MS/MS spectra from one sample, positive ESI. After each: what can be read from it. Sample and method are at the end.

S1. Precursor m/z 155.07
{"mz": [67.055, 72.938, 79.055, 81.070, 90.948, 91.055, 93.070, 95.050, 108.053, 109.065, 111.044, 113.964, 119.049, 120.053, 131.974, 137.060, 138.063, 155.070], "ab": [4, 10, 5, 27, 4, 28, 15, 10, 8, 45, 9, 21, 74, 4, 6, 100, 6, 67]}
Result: [M+H]+ of C8H10O3. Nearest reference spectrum Terrein, CC=CC1=CC(=O)C(O)C1O; the fit is partial, so an isomer is as likely. Alternative with the same formula: CCCC1CC(=O)C(=O)C1=O. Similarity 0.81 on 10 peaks. RT 56 s.
Peak assignments: 79.055 C6H7+; 81.070 C6H9+; 91.055 C7H7+; 93.070 C7H9+; 95.050 C6H7O+; 109.065 C7H9O+; 111.044 C6H7O2+; 119.049 C8H7O+; 137.060 C8H9O2+; 155.070 C8H11O3+ precursor

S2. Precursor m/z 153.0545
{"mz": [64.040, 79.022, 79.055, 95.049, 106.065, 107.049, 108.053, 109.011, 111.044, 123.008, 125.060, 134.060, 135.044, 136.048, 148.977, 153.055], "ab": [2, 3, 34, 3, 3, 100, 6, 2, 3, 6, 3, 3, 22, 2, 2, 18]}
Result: Formula C8H8O3, ion [M+H]+. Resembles 4-hydroxyphenylacetic acid (O=C(O)Cc1ccc(O)cc1) but not peak for peak; possibly an isomer. Could also be 2-Hydroxyphenylacetic acid (O=C(O)Cc1ccccc1O). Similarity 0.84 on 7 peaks. RT 72 s.
Peak assignments: 79.055 C6H7+; 95.049 C6H7O+; 107.049 C7H7O+; 111.044 C6H7O2+; 125.060 C7H9O2+; 135.044 C8H7O2+; 153.055 C8H9O3+ precursor

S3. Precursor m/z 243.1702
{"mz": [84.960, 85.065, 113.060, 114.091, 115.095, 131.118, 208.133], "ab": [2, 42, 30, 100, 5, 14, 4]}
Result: Unknown. RT 75 s.

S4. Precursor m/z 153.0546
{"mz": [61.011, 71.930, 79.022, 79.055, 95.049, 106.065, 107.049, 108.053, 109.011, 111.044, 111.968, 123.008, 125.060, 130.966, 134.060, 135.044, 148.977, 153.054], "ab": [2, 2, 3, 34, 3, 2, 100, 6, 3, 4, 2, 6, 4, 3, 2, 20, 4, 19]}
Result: Tentative: 4-hydroxyphenylacetic acid (C8H8O3, [M+H]+), O=C(O)Cc1ccc(O)cc1, or a close isomer. Alternative with the same formula: 2-Hydroxyphenylacetic acid (O=C(O)Cc1ccccc1O). Belongs to Benzenoids > Phenols. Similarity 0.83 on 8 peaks. RT 76 s.
Peak assignments: 79.055 C6H7+; 95.049 C6H7O+; 107.049 C7H7O+; 111.044 C6H7O2+; 125.060 C7H9O2+; 135.044 C8H7O2+; 153.054 C8H9O3+ precursor

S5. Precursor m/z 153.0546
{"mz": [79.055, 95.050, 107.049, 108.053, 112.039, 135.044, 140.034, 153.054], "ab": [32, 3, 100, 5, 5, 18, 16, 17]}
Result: Level 3: C8H8O3 | [M+H]+ | 4-hydroxyphenylacetic acid or isomer | O=C(O)Cc1ccc(O)cc1 Ambiguous: 2-Hydroxyphenylacetic acid (O=C(O)Cc1ccccc1O) fits too. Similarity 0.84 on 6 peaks. RT 85 s.
Peak assignments: 79.055 C6H7+; 95.050 C6H7O+; 107.049 C7H7O+; 135.044 C8H7O2+; 153.054 C8H9O3+ precursor

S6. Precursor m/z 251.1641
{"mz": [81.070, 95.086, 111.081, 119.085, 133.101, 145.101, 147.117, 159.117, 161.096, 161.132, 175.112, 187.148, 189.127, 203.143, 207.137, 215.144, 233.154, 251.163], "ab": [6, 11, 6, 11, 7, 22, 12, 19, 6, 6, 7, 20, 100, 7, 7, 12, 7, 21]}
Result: No annotation. RT 88 s.

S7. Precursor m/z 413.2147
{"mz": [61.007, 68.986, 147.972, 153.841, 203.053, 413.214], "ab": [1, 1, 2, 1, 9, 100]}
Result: No confident match or formula. RT 103 s.

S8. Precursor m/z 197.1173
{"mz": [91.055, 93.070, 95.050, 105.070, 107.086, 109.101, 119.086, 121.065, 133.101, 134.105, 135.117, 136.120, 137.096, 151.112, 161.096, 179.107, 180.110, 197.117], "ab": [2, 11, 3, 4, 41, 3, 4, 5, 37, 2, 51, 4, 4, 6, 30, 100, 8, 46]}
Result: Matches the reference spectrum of Loliolide. Formula C11H16O3, ion [M+H]+, structure CC1(C)CC(O)CC2(C)OC(=O)C=C12. RT 135 s.
Peak assignments: 91.055 C7H7+; 93.070 C7H9+; 95.050 C6H7O+; 105.070 C8H9+; 107.086 C8H11+; 109.101 C8H13+; 119.086 C9H11+; 121.065 C8H9O+; 137.096 C9H13O+; 151.112 C10H15O+; 161.096 C11H13O+; 179.107 C11H15O2+; 197.117 C11H17O3+ precursor

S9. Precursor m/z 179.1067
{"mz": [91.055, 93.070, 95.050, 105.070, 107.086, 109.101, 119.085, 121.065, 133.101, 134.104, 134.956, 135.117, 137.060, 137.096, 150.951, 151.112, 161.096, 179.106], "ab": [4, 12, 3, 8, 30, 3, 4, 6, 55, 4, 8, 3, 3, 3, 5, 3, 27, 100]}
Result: No annotation. RT 135 s.

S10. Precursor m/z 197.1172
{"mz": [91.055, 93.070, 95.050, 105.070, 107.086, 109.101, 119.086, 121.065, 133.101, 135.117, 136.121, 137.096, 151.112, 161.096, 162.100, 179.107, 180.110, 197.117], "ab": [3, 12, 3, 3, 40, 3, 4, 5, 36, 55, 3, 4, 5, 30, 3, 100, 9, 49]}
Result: Neutral formula C11H16O3 ([M+H]+); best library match Loliolide, SMILES CC1(C)CC(O)CC2(C)OC(=O)C=C12. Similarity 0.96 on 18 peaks. RT 138 s.
Peak assignments: 91.055 C7H7+; 93.070 C7H9+; 95.050 C6H7O+; 105.070 C8H9+; 107.086 C8H11+; 109.101 C8H13+; 119.086 C9H11+; 121.065 C8H9O+; 137.096 C9H13O+; 151.112 C10H15O+; 161.096 C11H13O+; 179.107 C11H15O2+; 197.117 C11H17O3+ precursor

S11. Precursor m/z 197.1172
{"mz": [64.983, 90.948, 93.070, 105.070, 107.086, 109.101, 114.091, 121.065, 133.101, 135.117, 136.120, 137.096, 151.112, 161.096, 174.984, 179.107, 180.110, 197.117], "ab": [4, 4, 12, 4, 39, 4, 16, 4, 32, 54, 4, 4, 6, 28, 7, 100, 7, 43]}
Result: [M+H]+, C11H16O3, CC1(C)CC(O)CC2(C)OC(=O)C=C12, Loliolide [level 2]. RT 142 s.
Peak assignments: 93.070 C7H9+; 105.070 C8H9+; 107.086 C8H11+; 109.101 C8H13+; 121.065 C8H9O+; 137.096 C9H13O+; 151.112 C10H15O+; 161.096 C11H13O+; 179.107 C11H15O2+; 197.117 C11H17O3+ precursor

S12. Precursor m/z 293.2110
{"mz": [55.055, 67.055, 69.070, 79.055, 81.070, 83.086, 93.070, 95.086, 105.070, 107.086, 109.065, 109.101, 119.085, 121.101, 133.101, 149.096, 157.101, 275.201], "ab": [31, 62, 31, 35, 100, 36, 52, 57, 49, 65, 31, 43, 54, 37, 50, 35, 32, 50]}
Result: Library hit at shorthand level: FA 18:3;O2 | C18H30O4 | [M+H-H2O]+. Only the carbons, unsaturation and extra oxygens of the chain are known. Class: fatty acid. RT 201 s.
Peak assignments: 55.055 C4H7+; 67.055 C5H7+; 69.070 C5H9+; 79.055 C6H7+; 81.070 C6H9+; 83.086 C6H11+; 93.070 C7H9+; 95.086 C7H11+; 105.070 C8H9+; 107.086 C8H11+; 109.065 C7H9O+; 109.101 C8H13+; 119.085 C9H11+; 149.096 C10H13O+; 157.101 C12H13+; 275.201 C18H27O2+

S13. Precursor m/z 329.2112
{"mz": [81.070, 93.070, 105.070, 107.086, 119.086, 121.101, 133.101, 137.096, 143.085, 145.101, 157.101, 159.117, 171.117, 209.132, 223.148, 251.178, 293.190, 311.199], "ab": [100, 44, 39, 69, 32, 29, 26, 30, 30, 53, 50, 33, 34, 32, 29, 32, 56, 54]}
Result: No confident match or formula. RT 202 s.

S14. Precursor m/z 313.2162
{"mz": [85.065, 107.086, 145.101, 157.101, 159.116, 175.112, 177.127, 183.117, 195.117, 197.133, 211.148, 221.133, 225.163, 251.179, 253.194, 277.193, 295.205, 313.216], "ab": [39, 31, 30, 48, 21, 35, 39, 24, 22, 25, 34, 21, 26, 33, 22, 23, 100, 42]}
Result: C21H28O2, [M+H]+: dydrogesterone or an isomer (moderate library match). CC(=O)C1CCC2C3C=CC4=CC(=O)CCC4(C)C3CCC12C The isomer CC(=O)C1CCC2C3=CC=C4CC(=O)CCC4(C)C3CCC12C fits about as well. (Lipids and lipid-like molecules / Steroids and steroid derivatives). RT 223 s.
Peak assignments: 85.065 C5H9O+; 107.086 C8H11+; 145.101 C11H13+; 157.101 C12H13+; 159.116 C12H15+; 175.112 C12H15O+; 183.117 C14H15+; 195.117 C15H15+; 197.133 C15H17+; 211.148 C16H19+; 295.205 C21H27O+; 313.216 C21H29O2+ precursor

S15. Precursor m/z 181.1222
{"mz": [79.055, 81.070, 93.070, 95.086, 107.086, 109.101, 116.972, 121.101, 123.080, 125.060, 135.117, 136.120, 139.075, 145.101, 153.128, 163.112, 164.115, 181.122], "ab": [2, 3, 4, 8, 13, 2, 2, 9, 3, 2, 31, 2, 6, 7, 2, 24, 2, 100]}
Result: Level 2: Dihydroactinidiolide | C11H16O2 | [M+H]+ | C1(C)(C)CCCC2(C)OC(=O)C=C12. Class: Benzofurans. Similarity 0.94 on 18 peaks. RT 225 s.
Peak assignments: 81.070 C6H9+; 93.070 C7H9+; 95.086 C7H11+; 107.086 C8H11+; 109.101 C8H13+; 123.080 C8H11O+; 125.060 C7H9O2+; 139.075 C8H11O2+; 145.101 C11H13+; 153.128 C10H17O+; 163.112 C11H15O+; 181.122 C11H17O2+ precursor

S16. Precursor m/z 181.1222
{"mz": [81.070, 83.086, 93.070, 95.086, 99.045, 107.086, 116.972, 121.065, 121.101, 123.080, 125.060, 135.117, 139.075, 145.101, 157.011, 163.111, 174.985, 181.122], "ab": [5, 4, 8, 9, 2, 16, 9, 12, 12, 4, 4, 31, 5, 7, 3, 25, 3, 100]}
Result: [M+H]+ of Dihydroactinidiolide (C11H16O2); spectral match. CC1(C)CCCC2(C)OC(=O)C=C12. RT 229 s.
Peak assignments: 81.070 C6H9+; 83.086 C6H11+; 93.070 C7H9+; 95.086 C7H11+; 107.086 C8H11+; 121.065 C8H9O+; 123.080 C8H11O+; 125.060 C7H9O2+; 139.075 C8H11O2+; 145.101 C11H13+; 163.111 C11H15O+; 181.122 C11H17O2+ precursor

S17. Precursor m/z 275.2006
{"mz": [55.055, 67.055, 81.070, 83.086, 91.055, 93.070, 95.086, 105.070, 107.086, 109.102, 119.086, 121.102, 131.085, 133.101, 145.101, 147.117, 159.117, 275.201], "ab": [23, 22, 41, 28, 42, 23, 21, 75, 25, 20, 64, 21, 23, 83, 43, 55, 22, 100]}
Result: C18H28O3, seen as [M+H-H2O]+: FA 18:4;O. Only the carbons, unsaturation and extra oxygens of the chain are known. Belongs to fatty acid. RT 235 s.
Peak assignments: 55.055 C4H7+; 67.055 C5H7+; 81.070 C6H9+; 83.086 C6H11+; 91.055 C7H7+; 93.070 C7H9+; 95.086 C7H11+; 105.070 C8H9+; 107.086 C8H11+; 109.102 C8H13+; 119.086 C9H11+; 131.085 C10H11+; 145.101 C11H13+; 147.117 C11H15+; 159.117 C12H15+; 275.201 C18H27O2+ precursor

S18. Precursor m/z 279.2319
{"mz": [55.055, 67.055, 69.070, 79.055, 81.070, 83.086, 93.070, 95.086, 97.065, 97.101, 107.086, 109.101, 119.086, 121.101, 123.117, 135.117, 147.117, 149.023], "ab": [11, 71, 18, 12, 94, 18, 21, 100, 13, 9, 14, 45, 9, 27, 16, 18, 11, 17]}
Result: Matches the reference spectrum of FA 18:2;O: C18H32O3, ion [M+H-H2O]+. RT 246 s.
Peak assignments: 55.055 C4H7+; 67.055 C5H7+; 69.070 C5H9+; 79.055 C6H7+; 81.070 C6H9+; 83.086 C6H11+; 93.070 C7H9+; 95.086 C7H11+; 97.065 C6H9O+; 97.101 C7H13+; 107.086 C8H11+; 109.101 C8H13+; 119.086 C9H11+; 123.117 C9H15+; 147.117 C11H15+

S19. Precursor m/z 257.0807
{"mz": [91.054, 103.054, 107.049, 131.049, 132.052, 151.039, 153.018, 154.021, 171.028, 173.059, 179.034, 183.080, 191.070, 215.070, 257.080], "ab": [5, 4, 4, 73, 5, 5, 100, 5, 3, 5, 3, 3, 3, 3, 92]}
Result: Putatively Pinocembrin (C15H12O4, [M+H]+): c1(C2CC(=O)c3c(O)cc(O)cc3O2)ccccc1. (Phenylpropanoids and polyketides > Flavonoids). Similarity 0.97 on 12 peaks. RT 251 s.
Peak assignments: 103.054 C8H7+; 107.049 C7H7O+; 131.049 C9H7O+; 151.039 C8H7O3+; 153.018 C7H5O4+; 173.059 C11H9O2+; 179.034 C9H7O4+ from *C1CC(=O)c2c(O)cc(O)cc2O1; 191.070 C11H11O3+; 257.080 C15H13O4+ precursor

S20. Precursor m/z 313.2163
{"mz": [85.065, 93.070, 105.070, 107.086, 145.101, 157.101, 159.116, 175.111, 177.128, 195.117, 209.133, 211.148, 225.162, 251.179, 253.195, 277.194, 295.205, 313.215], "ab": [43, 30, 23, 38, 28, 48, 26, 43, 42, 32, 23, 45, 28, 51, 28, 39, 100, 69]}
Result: C21H28O2, [M+H]+: dydrogesterone or an isomer (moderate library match). CC(=O)C1CCC2C3C=CC4=CC(=O)CCC4(C)C3CCC12C Could also be CC(=O)C1CCC2C3=CC=C4CC(=O)CCC4(C)C3CCC12C. Belongs to Steroids and steroid derivatives. RT 254 s.
Peak assignments: 85.065 C5H9O+; 93.070 C7H9+; 105.070 C8H9+; 107.086 C8H11+; 145.101 C11H13+; 157.101 C12H13+; 159.116 C12H15+; 175.111 C12H15O+; 195.117 C15H15+; 209.133 C16H17+; 211.148 C16H19+; 253.195 C19H25+; 295.205 C21H27O+; 313.215 C21H29O2+ precursor

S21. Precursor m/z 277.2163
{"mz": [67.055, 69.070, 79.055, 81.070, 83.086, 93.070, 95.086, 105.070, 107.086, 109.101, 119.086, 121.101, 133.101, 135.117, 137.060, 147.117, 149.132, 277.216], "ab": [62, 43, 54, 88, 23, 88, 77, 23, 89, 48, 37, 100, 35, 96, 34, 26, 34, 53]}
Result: C18H30O3, seen as [M+H-H2O]+: FA 18:3;O. Only the carbons, unsaturation and extra oxygens of the chain are known. Class: fatty acid. RT 256 s.
Peak assignments: 67.055 C5H7+; 69.070 C5H9+; 79.055 C6H7+; 81.070 C6H9+; 83.086 C6H11+; 93.070 C7H9+; 95.086 C7H11+; 105.070 C8H9+; 107.086 C8H11+; 109.101 C8H13+; 119.086 C9H11+; 137.060 C8H9O2+; 147.117 C11H15+; 149.132 C11H17+; 277.216 C18H29O2+ precursor

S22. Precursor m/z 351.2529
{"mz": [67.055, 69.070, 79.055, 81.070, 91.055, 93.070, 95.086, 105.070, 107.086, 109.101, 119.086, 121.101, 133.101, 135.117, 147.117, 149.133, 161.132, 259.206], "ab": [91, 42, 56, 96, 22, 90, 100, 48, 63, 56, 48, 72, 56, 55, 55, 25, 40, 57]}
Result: [M+H]+ of C21H34O4. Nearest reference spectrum 10-Gingerol, CCCCCCCCCC(O)CC(=O)CCc1ccc(O)c(OC)c1; the fit is partial, so an isomer is as likely. Branching and double-bond position are not determined by this spectrum. Class: Phenols. RT 257 s.
Peak assignments: 67.055 C5H7+; 69.070 C5H9+; 79.055 C6H7+; 81.070 C6H9+; 91.055 C7H7+; 93.070 C7H9+; 95.086 C7H11+; 105.070 C8H9+; 107.086 C8H11+; 109.101 C8H13+; 119.086 C9H11+; 147.117 C11H15+; 149.133 C11H17+

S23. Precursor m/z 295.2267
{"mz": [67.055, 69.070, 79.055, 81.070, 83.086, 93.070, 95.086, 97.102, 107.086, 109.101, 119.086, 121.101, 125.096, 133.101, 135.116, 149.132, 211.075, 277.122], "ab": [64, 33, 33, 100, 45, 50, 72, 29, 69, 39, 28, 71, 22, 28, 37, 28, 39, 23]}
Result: Tentative: FA 18:3;O (C18H30O3, [M+H]+). (fatty acid). RT 260 s.
Peak assignments: 67.055 C5H7+; 69.070 C5H9+; 79.055 C6H7+; 81.070 C6H9+; 83.086 C6H11+; 93.070 C7H9+; 95.086 C7H11+; 97.102 C7H13+; 107.086 C8H11+; 109.101 C8H13+; 119.086 C9H11+; 125.096 C8H13O+; 149.132 C11H17+

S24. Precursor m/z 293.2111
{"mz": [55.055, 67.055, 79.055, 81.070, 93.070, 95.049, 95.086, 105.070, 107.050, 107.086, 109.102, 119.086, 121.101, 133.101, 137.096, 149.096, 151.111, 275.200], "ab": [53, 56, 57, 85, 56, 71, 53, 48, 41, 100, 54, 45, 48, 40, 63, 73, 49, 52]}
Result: [M+H-H2O]+ of FA 18:3;O2, C18H30O4; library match, given at the level the spectrum supports. The places of the oxygens and of any double bond are not determined. Class: fatty acid. RT 265 s.
Peak assignments: 55.055 C4H7+; 67.055 C5H7+; 79.055 C6H7+; 81.070 C6H9+; 93.070 C7H9+; 95.049 C6H7O+; 95.086 C7H11+; 105.070 C8H9+; 107.050 C7H7O+; 107.086 C8H11+; 109.102 C8H13+; 119.086 C9H11+; 137.096 C9H13O+; 149.096 C10H13O+; 151.111 C10H15O+; 275.200 C18H27O2+

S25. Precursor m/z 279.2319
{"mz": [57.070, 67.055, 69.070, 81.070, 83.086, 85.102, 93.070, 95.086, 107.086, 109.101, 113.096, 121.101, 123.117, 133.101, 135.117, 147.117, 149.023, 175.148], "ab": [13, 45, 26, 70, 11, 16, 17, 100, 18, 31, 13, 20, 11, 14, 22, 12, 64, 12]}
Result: C18H32O3, seen as [M+H-H2O]+: FA 18:2;O. Only the carbons, unsaturation and extra oxygens of the chain are known. Compound class: fatty acid. RT 269 s.
Peak assignments: 57.070 C4H9+; 67.055 C5H7+; 69.070 C5H9+; 81.070 C6H9+; 83.086 C6H11+; 85.102 C6H13+; 93.070 C7H9+; 95.086 C7H11+; 107.086 C8H11+; 109.101 C8H13+; 113.096 C7H13O+; 123.117 C9H15+; 147.117 C11H15+

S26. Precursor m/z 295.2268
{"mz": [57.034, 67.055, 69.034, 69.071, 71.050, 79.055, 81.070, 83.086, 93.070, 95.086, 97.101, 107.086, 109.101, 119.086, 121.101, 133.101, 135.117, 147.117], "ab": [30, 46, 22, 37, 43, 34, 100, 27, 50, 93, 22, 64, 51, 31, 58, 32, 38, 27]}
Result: Level 3: C18H30O3 | [M+H]+ | FA 18:3;O or isomer. Only the carbons, unsaturation and extra oxygens of the chain are known. Belongs to fatty acid. RT 273 s.
Peak assignments: 57.034 C3H5O+; 67.055 C5H7+; 69.071 C5H9+; 71.050 C4H7O+; 79.055 C6H7+; 81.070 C6H9+; 83.086 C6H11+; 93.070 C7H9+; 95.086 C7H11+; 97.101 C7H13+; 107.086 C8H11+; 109.101 C8H13+; 119.086 C9H11+; 147.117 C11H15+

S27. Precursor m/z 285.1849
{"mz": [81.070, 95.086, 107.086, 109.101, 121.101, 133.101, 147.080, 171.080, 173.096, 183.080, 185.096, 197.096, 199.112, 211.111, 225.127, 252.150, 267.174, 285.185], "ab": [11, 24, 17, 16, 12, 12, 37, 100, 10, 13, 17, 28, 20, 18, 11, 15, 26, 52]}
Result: Tentative: Estrone 3-methyl ether (C19H24O2, [M+H]+), c1cc2c(cc1OC)CCC1C2CCC2(C)C(=O)CCC12, or a close isomer. Belongs to Lipids and lipid-like molecules > Steroids and steroid derivatives. RT 275 s.
Peak assignments: 81.070 C6H9+; 95.086 C7H11+; 107.086 C8H11+; 109.101 C8H13+; 147.080 C10H11O+; 171.080 C12H11O+; 173.096 C12H13O+; 185.096 C13H13O+; 197.096 C14H13O+; 199.112 C14H15O+; 211.111 C15H15O+; 225.127 C16H17O+; 252.150 C18H20O+•; 267.174 C19H23O+; 285.185 C19H25O2+ precursor

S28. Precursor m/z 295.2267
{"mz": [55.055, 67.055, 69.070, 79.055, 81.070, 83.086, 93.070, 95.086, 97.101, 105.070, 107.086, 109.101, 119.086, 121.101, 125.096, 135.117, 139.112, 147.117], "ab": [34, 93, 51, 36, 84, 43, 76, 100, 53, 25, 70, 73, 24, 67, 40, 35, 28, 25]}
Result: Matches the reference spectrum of FA 18:3;O: C18H30O3, ion [M+H]+. RT 276 s.
Peak assignments: 55.055 C4H7+; 67.055 C5H7+; 69.070 C5H9+; 79.055 C6H7+; 81.070 C6H9+; 83.086 C6H11+; 93.070 C7H9+; 95.086 C7H11+; 97.101 C7H13+; 105.070 C8H9+; 107.086 C8H11+; 109.101 C8H13+; 119.086 C9H11+; 125.096 C8H13O+; 147.117 C11H15+

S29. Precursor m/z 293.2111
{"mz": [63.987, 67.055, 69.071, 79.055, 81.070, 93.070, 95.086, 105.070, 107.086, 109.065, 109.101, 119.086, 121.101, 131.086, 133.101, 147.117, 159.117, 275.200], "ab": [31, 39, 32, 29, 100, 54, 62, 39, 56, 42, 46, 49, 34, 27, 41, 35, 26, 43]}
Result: C18H30O4, seen as [M+H-H2O]+: FA 18:3;O2. RT 279 s.
Peak assignments: 67.055 C5H7+; 69.071 C5H9+; 79.055 C6H7+; 81.070 C6H9+; 93.070 C7H9+; 95.086 C7H11+; 105.070 C8H9+; 107.086 C8H11+; 109.065 C7H9O+; 109.101 C8H13+; 119.086 C9H11+; 131.086 C10H11+; 147.117 C11H15+; 159.117 C12H15+; 275.200 C18H27O2+

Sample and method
Source: Euphorbiaceae
Acquired on: Q-Exactive Plus
Preparation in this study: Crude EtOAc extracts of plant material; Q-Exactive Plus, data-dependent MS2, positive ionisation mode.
Extract: ethyl acetate
Material: plant crude extract
Method: Q-Exactive Plus, ddMS2, positive mode
Setting: New Caledonia
Dataset: New Caledonian Euphorbiaceae part1
MassIVE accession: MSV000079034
